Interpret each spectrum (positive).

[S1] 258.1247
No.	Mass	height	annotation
1	91.053	5	C7H7+
2	131.049	11	C9H7O+
3	132.057	23	C6H11ClN+
4	133.054	6
5	139.029	12
6	149.082	5
7	158.931	5
8	167.025	15
9	169.027	17
10	184.052	100	C9H11ClNO+ loss of C4H10O
11	185.053	6
12	186.050	40
C13H21ClNO2+; most likely C13H20ClNO2 as [M+H]+. No structure assigned. Class: Benzene and substituted derivatives. Retention 2.7 min.
Structure candidates for C13H20ClNO2 [M+H]+, most likely first: CC(NC(C)(C)C)C(O)c1ccc(O)c(Cl)c1, p=21%; not listed, p=79%

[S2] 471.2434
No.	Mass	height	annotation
1	145.101	22	C11H13+
2	147.117	28	C11H15+
3	149.133	19	C11H17+
4	161.131	22	C12H17+
5	199.150	26	C12H23S+
6	201.163	26	C15H21+
7	215.180	29	C16H23+
8	309.259	100
9	319.240	18
10	337.254	37	C21H37OS+
11	355.265	59	C21H39O2S+
12	407.228	56	C23H35O4S+ loss of CH2O2 + H2O
13	408.195	29
14	408.229	19
Level 3: related to the [M+H]+ ion of 12-Ketolithocholic acid, CC(CCC(=O)O)C1CCC2C3CCC4CC(O)CCC4(C)C3CC(=O)C12C, with +O3S (+79.9568 Da). Ion C24H39O7S+, neutral C24H38O7S. The link is tentative. Retention 4.7 min.

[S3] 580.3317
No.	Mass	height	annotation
1	140.052	47	C7H10NS+
2	171.095	57	C8H15N2S+
3	197.074	98	C9H13N2OS+
4	198.077	13
5	250.159	46
6	251.161	10
7	268.148	100	C13H22N3OS+
8	269.151	18
9	285.196	38	C18H25N2O+
10	286.200	8
11	296.142	32
12	375.208	8
13	392.233	8
14	410.244	20
C32H46N5O3S+; most likely C32H45N5O3S as [M+H]+. No structure assigned. Class: Carboxylic acids and derivatives. Retention 5.1 min.
Structure candidates for C32H45N5O3S [M+H]+, most likely first: CC(C)c1nc(CN(C)C(=O)NC(C(=O)NC(Cc2ccccc2)CC(O)C(N)Cc2ccccc2)C(C)C)cs1, p=60%; not listed, p=40%

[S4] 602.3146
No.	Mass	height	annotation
1	86.096	3	C5H12N+
2	133.084	4
3	142.937	2
4	193.077	2
5	301.154	4
6	432.226	51
7	433.230	13
8	434.237	4
9	600.235	6
10	600.303	3
11	602.314	100	C32H45N5NaO3S+ (precursor)
C32H45N5NaO3S+; most likely C32H45N5O3S as [M+Na]+. No structure assigned. Class: Carboxylic acids and derivatives. Retention 5.1 min.
Structure candidates for C32H45N5O3S [M+Na]+, most likely first: CC(C)c1nc(CN(C)C(=O)NC(C(=O)NC(Cc2ccccc2)CC(O)C(N)Cc2ccccc2)C(C)C)cs1, p=49%; not listed, p=51%

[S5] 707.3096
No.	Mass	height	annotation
1	98.006	8	C4H4NS+
2	126.038	27	C6H8NS+
3	157.080	60	C7H13N2S+
4	171.096	9	C8H15N2S+
5	183.059	79	C8H11N2OS+
6	197.076	12
7	252.171	9	C13H22N3O2+
8	254.134	100
9	255.135	23
10	268.150	17
11	282.129	31
12	283.134	10
13	296.146	8
14	426.190	12
C36H47N6O5S2+; most likely C36H46N6O5S2 as [M+H]+. No structure assigned. Class: Carboxylic acids and derivatives. Retention 5.8 min.
Structure candidates for C36H46N6O5S2 [M+H]+, most likely first: CCc1nc(CN(C)C(=O)NC(C(=O)NC(Cc2ccccc2)CC(O)C(Cc2ccccc2)NC(=O)OCc2cncs2)C(C)C)cs1, p=47%; not listed, p=53%

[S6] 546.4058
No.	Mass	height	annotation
1	89.061	44
2	103.077	22
3	121.065	81	C8H9O+
4	133.087	100
5	135.082	37	C9H11O+
6	149.097	46	C10H13O+
7	165.093	43
8	177.115	36
9	247.209	57
10	291.234	59	C19H31O2+
11	292.237	22
12	403.237	23
13	529.378	24	C29H53O8+ loss of NH3
14	544.333	27
Composition C29H56NO8+; not identified further. Retention 7.1 min.

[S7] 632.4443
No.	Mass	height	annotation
1	101.061	100	C5H9O2+
2	102.064	13
3	121.065	11	C8H9O+
4	133.087	10	C6H13O3+
5	147.082	7	C10H11O+
6	165.091	11	C10H13O2+
7	233.140	6	C11H21O5+
8	233.192	27
9	259.098	33
10	277.221	19
11	311.196	7
12	629.383	6
13	629.717	6
14	632.443	19	C33H62NO10+ (precursor)
Composition C33H62NO10+; not identified further. Retention 7.4 min.

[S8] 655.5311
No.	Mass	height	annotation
1	145.061	25
2	145.102	14	C11H13+
3	149.132	20	C11H17+
4	245.154	25	C16H21O2+
5	251.238	36	C17H31O+
6	280.267	19
7	308.260	37
8	309.261	58
9	310.266	22
10	337.255	40	C24H33O+
11	355.266	100	C24H35O2+
12	356.269	34
13	357.281	36	C24H37O2+
14	395.295	16	C27H39O2+
C42H71O5+; most likely C42H70O5 as [M+H]+. No structure assigned. Class: Steroids and steroid derivatives. Retention 10.1 min.
Structure candidates for C42H70O5 [M+H]+, most likely first: 12-keto lithocholic acid-oleic acid, CCCCCCCCC=CCCCCCCCC(=O)OC1CCC2(C)C(CCC3C2CC(=O)C2(C)C(C(C)CCC(=O)O)CCC32)C1 (in silico), p=19%; not listed, p=81%

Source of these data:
Source: Homo sapiens
Mass spectrometer: maXis
Preparation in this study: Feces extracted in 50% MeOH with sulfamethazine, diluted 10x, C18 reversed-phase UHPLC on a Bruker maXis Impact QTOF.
Treatment: with buffer
Method: C18 RP-UHPLC, Bruker maXis Impact
Clinical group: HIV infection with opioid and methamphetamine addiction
Material: feces
Extract: 50% methanol
Data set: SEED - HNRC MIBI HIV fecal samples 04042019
Keywords: CMI, SEED, HIV, fecal, Human
Repository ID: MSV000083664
